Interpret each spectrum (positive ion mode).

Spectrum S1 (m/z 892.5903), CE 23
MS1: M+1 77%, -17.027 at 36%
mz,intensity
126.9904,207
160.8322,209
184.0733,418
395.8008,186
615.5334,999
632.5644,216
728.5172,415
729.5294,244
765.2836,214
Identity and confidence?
The ion is best explained as C46H87NO13P+. Retention 411 s.
Peaks: 615.5334 C40H71O4+; 184.0733 C5H15NO4P+; 126.9904 C4HNO4+•

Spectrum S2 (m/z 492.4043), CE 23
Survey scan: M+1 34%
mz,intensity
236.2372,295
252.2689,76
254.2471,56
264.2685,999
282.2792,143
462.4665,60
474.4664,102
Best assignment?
Ion formula probably C30H54NO4+. (p = 0.57). Retention 413 s.
Peaks: 282.2792 C18H36NO+; 264.2685 C18H34N+; 254.2471 C16H32NO+; 252.2689 C17H34N+; 236.2372 C16H30N+

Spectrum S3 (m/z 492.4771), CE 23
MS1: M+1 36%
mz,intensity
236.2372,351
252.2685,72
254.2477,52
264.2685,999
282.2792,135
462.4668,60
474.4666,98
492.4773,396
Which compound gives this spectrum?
Composition C32H62NO2+; not identified further. Likely class: Sphingolipids. (p = 1.00). Retention 415 s.
Peaks: 492.4773 C32H62NO2+ precursor; 474.4666 C32H60NO+; 462.4668 C31H60NO+; 282.2792 C18H36NO+; 264.2685 C18H34N+; 254.2477 C16H32NO+; 252.2685 C17H34N+; 236.2372 C16H30N+

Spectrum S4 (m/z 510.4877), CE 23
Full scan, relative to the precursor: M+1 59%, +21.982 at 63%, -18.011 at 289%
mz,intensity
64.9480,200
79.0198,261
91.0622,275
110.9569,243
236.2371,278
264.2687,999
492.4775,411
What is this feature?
Ion C32H64NO3+, likely [M+H]+ of C32H63NO3; structure open. Likely class: Sphingolipids. (p = 0.94). Retention 416 s.
Peaks: 492.4775 C32H62NO2+; 264.2687 C18H34N+; 236.2371 C16H30N+

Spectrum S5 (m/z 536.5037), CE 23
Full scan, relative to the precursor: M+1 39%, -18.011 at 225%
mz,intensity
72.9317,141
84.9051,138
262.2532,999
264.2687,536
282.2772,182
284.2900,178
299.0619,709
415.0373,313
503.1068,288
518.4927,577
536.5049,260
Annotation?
Ion C34H66NO3+, likely [M+H]+ of C34H65NO3; structure open. Likely class: Sphingolipids. (p = 0.96). Retention 424 s.
Peaks: 536.5049 C34H66NO3+ precursor; 518.4927 C34H64NO2+; 264.2687 C18H34N+; 262.2532 C18H32N+

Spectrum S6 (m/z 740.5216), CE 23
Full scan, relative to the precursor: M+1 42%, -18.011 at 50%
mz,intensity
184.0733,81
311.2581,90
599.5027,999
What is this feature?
Composition C41H75NO8P+; not identified further. Likely class: Glycerophospholipids. (p = 1.00). Retention 424 s.
Peaks: 599.5027 C39H67O4+; 311.2581 C19H35O3+; 184.0733 C5H15NO4P+

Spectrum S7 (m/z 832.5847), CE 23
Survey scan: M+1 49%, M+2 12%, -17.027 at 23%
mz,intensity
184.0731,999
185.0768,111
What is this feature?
Ion C48H83NO8P+, likely [M+H]+ of C48H82NO8P; structure open. Likely class: Glycerophospholipids. (p = 0.98). Retention 428 s.
Peaks: 184.0731 C5H15NO4P+

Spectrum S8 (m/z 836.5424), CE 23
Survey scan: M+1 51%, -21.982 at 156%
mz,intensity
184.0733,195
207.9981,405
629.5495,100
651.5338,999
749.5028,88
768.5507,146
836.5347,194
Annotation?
Ion C46H79NO10P+, likely [M+H]+ of C46H78NO10P; structure open. Likely class: Glycerophospholipids. (p = 0.97). Retention 432 s.
Peaks: 836.5347 C46H79NO10P+ precursor; 629.5495 C41H73O4+; 184.0733 C5H15NO4P+

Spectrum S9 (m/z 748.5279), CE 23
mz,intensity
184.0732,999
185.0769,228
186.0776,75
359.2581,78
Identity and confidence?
Composition C43H75NO7P+; not identified further. Likely class: Glycerophospholipids. (p = 0.96). Retention 434 s.
Peaks: 359.2581 C23H35O3+; 184.0732 C5H15NO4P+

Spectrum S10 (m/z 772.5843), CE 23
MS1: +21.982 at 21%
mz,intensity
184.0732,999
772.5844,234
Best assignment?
Ion C43H83NO8P+, likely [M+H]+ of C43H82NO8P; structure open. Likely class: Glycerophospholipids. (p = 0.96). Retention 435 s.
Peaks: 772.5844 C43H83NO8P+ precursor; 184.0732 C5H15NO4P+

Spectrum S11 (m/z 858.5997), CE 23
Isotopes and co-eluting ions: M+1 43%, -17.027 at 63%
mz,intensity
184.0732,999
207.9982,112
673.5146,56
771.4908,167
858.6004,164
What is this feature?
phosphatidylcholine; PC 42:8; C50H84NO8P; [M+H]+. Retention 437 s.
Peaks: 858.6004 C50H85NO8P+ precursor; 673.5146 C38H74O7P+; 184.0732 C5H15NO4P+

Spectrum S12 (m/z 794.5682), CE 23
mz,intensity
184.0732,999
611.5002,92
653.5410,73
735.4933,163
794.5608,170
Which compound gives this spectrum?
Composition C43H82NNaO8P+; not identified further. Likely class: Glycerophospholipids. This ion alone may not settle the call. (p = 0.94). Retention 439 s.
Peaks: 794.5608 C43H82NNaO8P+ precursor; 735.4933 C40H73NaO8P+

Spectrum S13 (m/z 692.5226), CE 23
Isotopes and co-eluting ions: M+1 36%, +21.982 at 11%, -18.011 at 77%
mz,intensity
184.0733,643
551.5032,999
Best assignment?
Composition C37H75NO8P+; not identified further. Likely class: Glycerophospholipids. (p = 1.00). Retention 441 s.
Peaks: 551.5032 C35H67O4+; 184.0733 C5H15NO4P+

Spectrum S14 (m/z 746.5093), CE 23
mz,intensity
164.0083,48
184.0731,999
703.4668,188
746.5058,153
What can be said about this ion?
Composition C41H74NNaO7P+; not identified further. Likely class: Glycerophospholipids. This ion alone may not settle the call. (p = 0.97). Retention 447 s.
Peaks: 746.5058 C41H74NNaO7P+ precursor; 703.4668 C39H69NaO7P+; 164.0083 C2H8NNaO4P+

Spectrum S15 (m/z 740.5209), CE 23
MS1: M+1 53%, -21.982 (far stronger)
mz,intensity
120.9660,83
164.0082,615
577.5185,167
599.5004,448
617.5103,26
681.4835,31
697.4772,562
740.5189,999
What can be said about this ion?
Ion C39H76NNaO8P+, likely [M+Na]+ of C39H76NO8P; structure open. Likely class: Glycerophospholipids. (p = 0.91). Retention 448 s.
Peaks: 740.5189 C39H76NNaO8P+ precursor; 697.4772 C37H71NaO8P+; 617.5103 C37H70NaO5+; 599.5004 C37H68NaO4+; 577.5185 C37H69O4+; 164.0082 C2H8NNaO4P+

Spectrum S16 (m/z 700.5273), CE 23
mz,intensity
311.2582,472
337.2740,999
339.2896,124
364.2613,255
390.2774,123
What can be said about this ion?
Ion C39H75NO7P+, likely [M+H]+ of C39H74NO7P; structure open. Likely class: Glycerophospholipids. (p = 0.96). Retention 449 s.
Peaks: 390.2774 C20H41NO4P+; 364.2613 C18H39NO4P+; 339.2896 C21H39O3+; 337.2740 C21H37O3+; 311.2582 C19H35O3+

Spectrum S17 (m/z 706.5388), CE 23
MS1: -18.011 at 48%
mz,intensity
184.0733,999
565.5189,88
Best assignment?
Composition C38H77NO8P+; not identified further. Likely class: Glycerophospholipids. (p = 1.00). Retention 450 s.
Peaks: 565.5189 C36H69O4+; 184.0733 C5H15NO4P+

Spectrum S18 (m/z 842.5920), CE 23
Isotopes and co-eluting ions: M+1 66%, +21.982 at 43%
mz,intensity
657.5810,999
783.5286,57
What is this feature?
Level 3: PS 40:3 | C46H84NO10P | [M+H]+. Retention 460 s.
Peaks: 657.5810 C43H77O4+

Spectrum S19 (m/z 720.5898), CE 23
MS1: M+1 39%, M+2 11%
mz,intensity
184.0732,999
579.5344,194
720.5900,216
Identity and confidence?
[M+H]+ of PC O-32:0, C40H82NO7P. (p = 0.91). Retention 469 s.
Peaks: 720.5900 C40H83NO7P+ precursor; 579.5344 C37H71O4+; 184.0732 C5H15NO4P+

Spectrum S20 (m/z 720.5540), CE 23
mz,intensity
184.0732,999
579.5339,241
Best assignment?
Composition C39H79NO8P+; not identified further. Likely class: Glycerophospholipids. (p = 0.99). Retention 470 s.
Peaks: 579.5339 C37H71O4+; 184.0732 C5H15NO4P+

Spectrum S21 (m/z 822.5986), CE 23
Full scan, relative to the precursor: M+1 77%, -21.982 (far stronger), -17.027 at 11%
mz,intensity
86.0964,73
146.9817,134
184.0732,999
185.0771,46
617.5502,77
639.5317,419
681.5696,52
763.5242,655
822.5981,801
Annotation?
Composition C45H86NNaO8P+; not identified further. Likely class: Glycerophospholipids. This ion alone may not settle the call. (p = 0.92). Retention 471 s.
Peaks: 822.5981 C45H86NNaO8P+ precursor; 763.5242 C42H77NaO8P+; 617.5502 C40H73O4+; 146.9817 C2H5NaO4P+; 86.0964 C5H12N+

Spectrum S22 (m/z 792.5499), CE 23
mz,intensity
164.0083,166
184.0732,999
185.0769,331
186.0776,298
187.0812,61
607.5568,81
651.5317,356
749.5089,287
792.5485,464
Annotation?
Composition C43H80NNaO8P+; not identified further. Likely class: Glycerophospholipids. This ion alone may not settle the call. (p = 0.97). Retention 476 s.
Peaks: 792.5485 C43H80NNaO8P+ precursor; 749.5089 C41H75NaO8P+; 651.5317 C41H72NaO4+; 164.0083 C2H8NNaO4P+

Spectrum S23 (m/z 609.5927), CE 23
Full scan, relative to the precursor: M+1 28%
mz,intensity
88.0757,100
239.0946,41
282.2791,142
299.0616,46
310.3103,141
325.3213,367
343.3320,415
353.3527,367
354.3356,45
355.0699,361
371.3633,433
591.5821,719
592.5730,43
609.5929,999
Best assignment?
Ion C38H77N2O3+, likely [M+H]+ of C38H76N2O3; structure open. Likely class: Fatty Acyls. (p = 0.95). Retention 478 s.
Peaks: 609.5929 C38H77N2O3+ precursor; 591.5821 C38H75N2O2+; 371.3633 C22H47N2O2+; 354.3356 C22H44NO2+; 353.3527 C22H45N2O+; 343.3320 C20H43N2O2+; 325.3213 C20H41N2O+; 310.3103 C20H40NO+; 282.2791 C18H36NO+; 88.0757 C4H10NO+

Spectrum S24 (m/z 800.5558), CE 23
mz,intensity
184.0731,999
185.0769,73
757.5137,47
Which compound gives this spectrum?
Composition C45H80NNaO7P+; not identified further. Likely class: Glycerophospholipids. This ion alone may not settle the call. (p = 0.94). Retention 481 s.
Peaks: 757.5137 C43H75NaO7P+

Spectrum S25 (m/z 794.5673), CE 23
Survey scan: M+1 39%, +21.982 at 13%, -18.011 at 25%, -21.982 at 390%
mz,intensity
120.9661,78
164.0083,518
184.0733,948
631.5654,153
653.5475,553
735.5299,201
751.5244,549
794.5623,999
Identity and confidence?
Composition C43H82NNaO8P+; not identified further. Likely class: Glycerophospholipids. This ion alone may not settle the call. (p = 0.98). Retention 481 s.
Peaks: 794.5623 C43H82NNaO8P+ precursor; 751.5244 C41H77NaO8P+; 653.5475 C41H74NaO4+; 631.5654 C41H75O4+; 164.0083 C2H8NNaO4P+

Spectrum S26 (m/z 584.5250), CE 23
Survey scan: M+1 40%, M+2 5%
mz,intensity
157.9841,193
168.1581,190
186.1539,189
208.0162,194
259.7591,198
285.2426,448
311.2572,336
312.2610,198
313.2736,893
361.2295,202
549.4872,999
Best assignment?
diacylglycerol; DG 32:1; C35H66O5; [M+NH4]+. Retention 485 s.
Peaks: 549.4872 C35H65O4+; 313.2736 C19H37O3+; 311.2572 C19H35O3+; 285.2426 C17H33O3+

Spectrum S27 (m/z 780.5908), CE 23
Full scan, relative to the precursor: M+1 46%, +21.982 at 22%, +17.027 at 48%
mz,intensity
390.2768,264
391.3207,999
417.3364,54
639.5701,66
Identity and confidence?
Ion C45H83NO7P+, likely [M+H]+ of C45H82NO7P; structure open. Likely class: Glycerophospholipids. (p = 0.98). Retention 489 s.
Peaks: 639.5701 C43H75O3+; 417.3364 C27H45O3+; 391.3207 C25H43O3+; 390.2768 C20H41NO4P+

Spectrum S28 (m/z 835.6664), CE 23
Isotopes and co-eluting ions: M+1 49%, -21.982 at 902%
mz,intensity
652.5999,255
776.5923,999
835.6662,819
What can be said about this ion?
[M+Na]+ of SM 42:2;O2, C47H93N2O6P. (p = 0.95). Retention 493 s.
Peaks: 835.6662 C47H93N2NaO6P+ precursor; 776.5923 C44H84NNaO6P+; 652.5999 C42H79NNaO2+

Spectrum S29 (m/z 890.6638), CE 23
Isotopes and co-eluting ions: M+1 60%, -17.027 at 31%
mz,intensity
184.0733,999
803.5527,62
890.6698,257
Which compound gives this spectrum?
phosphatidylcholine; PC 44:6; C52H92NO8P; [M+H]+. Only the total of carbons and double bonds is known. Retention 499 s.
Peaks: 890.6698 C52H93NO8P+ precursor; 184.0733 C5H15NO4P+

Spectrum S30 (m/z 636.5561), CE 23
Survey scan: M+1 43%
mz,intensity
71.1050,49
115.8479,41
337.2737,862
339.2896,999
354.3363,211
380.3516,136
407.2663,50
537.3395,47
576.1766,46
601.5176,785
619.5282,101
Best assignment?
Composition C39H74NO5+; not identified further. Likely class: Glycerolipids. (p = 1.00). Retention 501 s.
Peaks: 619.5282 C39H71O5+; 601.5176 C39H69O4+; 380.3516 C24H46NO2+; 354.3363 C22H44NO2+; 339.2896 C21H39O3+; 337.2737 C21H37O3+

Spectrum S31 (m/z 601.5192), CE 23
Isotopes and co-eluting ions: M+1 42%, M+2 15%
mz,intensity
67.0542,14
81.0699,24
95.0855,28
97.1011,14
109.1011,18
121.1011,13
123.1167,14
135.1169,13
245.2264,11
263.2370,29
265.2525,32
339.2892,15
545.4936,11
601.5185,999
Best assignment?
Composition C39H69O4+; not identified further. (p = 0.96) May be an in-source fragment of S30. Retention 503 s.
Peaks: 601.5185 C39H69O4+ precursor; 545.4936 C36H65O3+; 339.2892 C21H39O3+; 265.2525 C18H33O+; 263.2370 C18H31O+; 245.2264 C18H29+; 135.1169 C10H15+; 123.1167 C9H15+; 121.1011 C9H13+; 109.1011 C8H13+; 97.1011 C7H13+; 95.0855 C7H11+; 81.0699 C6H9+; 67.0542 C5H7+

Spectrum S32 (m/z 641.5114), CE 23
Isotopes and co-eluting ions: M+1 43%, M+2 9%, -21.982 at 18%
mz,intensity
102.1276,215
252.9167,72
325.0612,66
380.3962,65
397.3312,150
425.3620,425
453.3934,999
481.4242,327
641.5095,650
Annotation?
Ion formula probably C39H70NaO5+. Retention 503 s.
Peaks: 641.5095 C39H70NaO5+ precursor; 481.4242 C30H57O4+; 453.3934 C28H53O4+; 425.3620 C26H49O4+; 397.3312 C24H45O4+

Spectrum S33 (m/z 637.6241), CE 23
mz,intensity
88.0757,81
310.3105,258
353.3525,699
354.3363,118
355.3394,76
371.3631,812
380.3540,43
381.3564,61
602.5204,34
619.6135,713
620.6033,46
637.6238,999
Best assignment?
Ion C40H81N2O3+, likely [M+H]+ of C40H80N2O3; structure open. Likely class: Fatty Acyls. (p = 0.99). Retention 505 s.
Peaks: 637.6238 C40H81N2O3+ precursor; 619.6135 C40H79N2O2+; 371.3631 C22H47N2O2+; 354.3363 C22H44NO2+; 353.3525 C22H45N2O+; 310.3105 C20H40NO+; 88.0757 C4H10NO+
Ranked candidates for C40H80N2O3 [M+H]+: CCCCCCCCCCCCCCCCCC(=O)NCCN(CCO)C(=O)CCCCCCCCCCCCCCCCC, p=0.45; CCCCCCCCCCCCCCCCCC(=O)OCCN(CCN)C(=O)CCCCCCCCCCCCCCCCC (in silico), p=0.08; not listed, p=0.47

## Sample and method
Organism or sample type: Homo sapiens
MS platform: Thermo Orbitrap Exploris 240
Strain: HFF-hTERT fibroblasts
Treatment: mock infection
Time: 24 hours post infection
Material: cultured fibroblast cells
Sample metadata: infection status: Uninfected
Data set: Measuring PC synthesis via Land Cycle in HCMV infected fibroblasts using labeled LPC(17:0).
